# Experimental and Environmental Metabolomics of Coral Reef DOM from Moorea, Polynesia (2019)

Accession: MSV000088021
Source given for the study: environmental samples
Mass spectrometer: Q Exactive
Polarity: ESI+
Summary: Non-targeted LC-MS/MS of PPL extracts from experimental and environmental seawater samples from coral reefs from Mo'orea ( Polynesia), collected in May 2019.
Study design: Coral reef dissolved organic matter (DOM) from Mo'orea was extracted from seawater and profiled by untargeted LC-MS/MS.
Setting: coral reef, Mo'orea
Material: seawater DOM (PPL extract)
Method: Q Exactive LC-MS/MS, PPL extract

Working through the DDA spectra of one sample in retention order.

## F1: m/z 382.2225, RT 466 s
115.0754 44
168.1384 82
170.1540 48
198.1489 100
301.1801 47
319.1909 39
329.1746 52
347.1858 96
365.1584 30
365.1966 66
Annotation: Composition C20H32NO6+; not identified further. Confidence 1.00.
Peaks: 115.0754: C6H11O2+ | 168.1384: C10H18NO+ | 170.1540: C10H20NO+ | 198.1489: C11H20NO2+ | 301.1801: C19H25O3+ (CH7NO3 lost) | 319.1909: C19H27O4+ (CH5NO2 lost) | 329.1746: C20H25O4+ (2 H2O + NH3 lost) | 347.1858: C20H27O5+ (H2O + NH3 lost) | 365.1966: C20H29O6+ (NH3 lost)

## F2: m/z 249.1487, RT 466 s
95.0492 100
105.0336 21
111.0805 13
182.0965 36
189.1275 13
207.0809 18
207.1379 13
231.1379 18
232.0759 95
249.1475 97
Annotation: Composition C15H21O3+; not identified further. Confidence 1.00.
Peaks: 95.0492: C6H7O+ | 105.0336: C7H5O+ | 111.0805: C7H11O+ | 189.1275: C13H17O+ (C2H4O2 lost) | 207.1379: C13H19O2+ (C2H2O lost) | 231.1379: C15H19O2+ (H2O lost) | 249.1475: precursor

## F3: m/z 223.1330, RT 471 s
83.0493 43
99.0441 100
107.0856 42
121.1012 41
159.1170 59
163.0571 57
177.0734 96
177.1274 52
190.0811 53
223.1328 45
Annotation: Composition C13H19O3+; not identified further. Confidence 0.99.
Peaks: 83.0493: C5H7O+ | 99.0441: C5H7O2+ | 107.0856: C8H11+ | 121.1012: C9H13+ | 159.1170: C12H15+ (CH2O2 + H2O lost) | 177.1274: C12H17O+ (CH2O2 lost) | 223.1328: precursor

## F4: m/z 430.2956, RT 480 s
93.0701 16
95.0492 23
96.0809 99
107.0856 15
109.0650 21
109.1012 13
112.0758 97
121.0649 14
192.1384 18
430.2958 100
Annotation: Composition C26H40NO4+; not identified further. Confidence 1.00.
Peaks: 93.0701: C7H9+ | 95.0492: C6H7O+ | 96.0809: C6H10N+ | 107.0856: C8H11+ | 109.0650: C7H9O+ | 109.1012: C8H13+ | 112.0758: C6H10NO+ | 121.0649: C8H9O+ | 192.1384: C12H18NO+ | 430.2958: precursor

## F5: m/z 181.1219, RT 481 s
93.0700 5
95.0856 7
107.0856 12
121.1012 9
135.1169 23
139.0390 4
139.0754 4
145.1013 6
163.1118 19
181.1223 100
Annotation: Level 2: Dihydroactinidiolide | C11H16O2 | [M+H]+ | CC1(C)CCCC2(C)OC(=O)C=C12. (Benzofurans).
Peaks: 93.0700: C7H9+ (C4H8O2 lost) | 95.0856: C7H11+ (C4H6O2 lost) | 107.0856: C8H11+ (C3H6O2 lost) | 121.1012: C9H13+ (C2H4O2 lost) | 135.1169: C10H15+ (CH2O2 lost) | 139.0754: C8H11O2+ (C3H6 lost) | 145.1013: C11H13+ (2 H2O lost) | 163.1118: C11H15O+ (H2O lost) | 181.1223: precursor

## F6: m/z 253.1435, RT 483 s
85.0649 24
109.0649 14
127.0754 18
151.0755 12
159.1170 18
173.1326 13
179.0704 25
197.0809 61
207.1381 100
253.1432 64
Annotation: Ion C14H21O4+, likely [M+H]+ of C14H20O4; structure open. Confidence 0.89.
Peaks: 85.0649: C5H9O+ | 109.0649: C7H9O+ | 127.0754: C7H11O2+ | 151.0755: C9H11O2+ | 159.1170: C12H15+ (C2H6O4 lost) | 173.1326: C13H17+ (CH4O4 lost) | 179.0704: C10H11O3+ (C4H10O lost) | 197.0809: C10H13O4+ (C4H8 lost) | 207.1381: C13H19O2+ (CH2O2 lost) | 253.1432: precursor

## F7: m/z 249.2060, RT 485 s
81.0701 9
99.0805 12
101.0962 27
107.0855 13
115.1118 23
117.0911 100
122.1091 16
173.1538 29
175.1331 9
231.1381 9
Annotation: Ion C13H29O4+, likely [M+H]+ of C13H28O4; structure open. Class: Organooxygen compounds. Confidence 0.97.
Peaks: 81.0701: C6H9+ | 99.0805: C6H11O+ | 101.0962: C6H13O+ | 107.0855: C8H11+ | 115.1118: C7H15O+ | 117.0911: C6H13O2+ | 173.1538: C10H21O2+ (C3H8O2 lost) | 175.1331: C9H19O3+ (C4H10O lost)

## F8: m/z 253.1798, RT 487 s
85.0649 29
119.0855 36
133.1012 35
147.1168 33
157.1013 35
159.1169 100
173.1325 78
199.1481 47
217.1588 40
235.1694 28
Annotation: Ion C15H25O3+, likely [M+H]+ of C15H24O3; structure open. Confidence 0.84.
Peaks: 85.0649: C5H9O+ | 119.0855: C9H11+ | 133.1012: C10H13+ | 147.1168: C11H15+ | 157.1013: C12H13+ (C3H12O3 lost) | 159.1169: C12H15+ (C3H10O3 lost) | 173.1325: C13H17+ (C2H8O3 lost) | 199.1481: C15H19+ (3 H2O lost) | 217.1588: C15H21O+ (2 H2O lost) | 235.1694: C15H23O2+ (H2O lost)

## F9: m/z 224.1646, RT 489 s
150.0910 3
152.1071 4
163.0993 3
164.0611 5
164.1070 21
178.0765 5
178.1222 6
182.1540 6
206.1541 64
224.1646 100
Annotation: Composition C13H22NO2+; not identified further. Confidence 1.00.
Peaks: 150.0910: C9H12NO+ (C4H10O lost) | 152.1071: C9H14NO+ (C4H8O lost) | 164.1070: C10H14NO+ (C3H8O lost) | 178.1222: C11H16NO+ (C2H6O lost) | 182.1540: C11H20NO+ (C2H2O lost) | 206.1541: C13H20NO+ (H2O lost) | 224.1646: precursor

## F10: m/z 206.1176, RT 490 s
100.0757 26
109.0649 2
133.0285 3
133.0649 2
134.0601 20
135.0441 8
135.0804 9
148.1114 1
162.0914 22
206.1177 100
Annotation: Composition C12H16NO2+; not identified further. Confidence 1.00.
Peaks: 100.0757: C5H10NO+ | 109.0649: C7H9O+ (C5H7NO lost) | 133.0285: C8H5O2+ (C4H11N lost) | 133.0649: C9H9O+ (C3H7NO lost) | 134.0601: C8H8NO+ (C4H8O lost) | 135.0441: C8H7O2+ (C4H9N lost) | 135.0804: C9H11O+ (C3H5NO lost) | 148.1114: C10H14N+ (C2H2O2 lost) | 162.0914: C10H12NO+ (C2H4O lost) | 206.1177: precursor

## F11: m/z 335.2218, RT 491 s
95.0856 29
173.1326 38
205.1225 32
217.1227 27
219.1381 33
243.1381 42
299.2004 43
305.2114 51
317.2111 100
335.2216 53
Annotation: Ion C20H31O4+, likely [M+H]+ of C20H30O4; structure open. Confidence 0.83.
Peaks: 95.0856: C7H11+ | 173.1326: C13H17+ | 205.1225: C13H17O2+ | 217.1227: C14H17O2+ | 219.1381: C14H19O2+ | 299.2004: C20H27O2+ (2 H2O lost) | 305.2114: C19H29O3+ (CH2O lost) | 317.2111: C20H29O3+ (H2O lost) | 335.2216: precursor

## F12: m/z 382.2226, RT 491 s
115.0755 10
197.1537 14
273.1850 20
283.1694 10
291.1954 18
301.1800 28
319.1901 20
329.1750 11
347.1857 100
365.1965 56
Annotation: Ion C20H32NO6+, likely [M+NH4]+ of C20H28O6; structure open. Confidence 0.98.
Peaks: 115.0755: C6H11O2+ | 197.1537: C12H21O2+ | 273.1850: C18H25O2+ | 283.1694: C19H23O2+ (CH9NO4 lost) | 291.1954: C18H27O3+ (C2H5NO3 lost) | 301.1800: C19H25O3+ (CH7NO3 lost) | 319.1901: C19H27O4+ (CH5NO2 lost) | 329.1750: C20H25O4+ (2 H2O + NH3 lost) | 347.1857: C20H27O5+ (H2O + NH3 lost) | 365.1965: C20H29O6+ (NH3 lost)
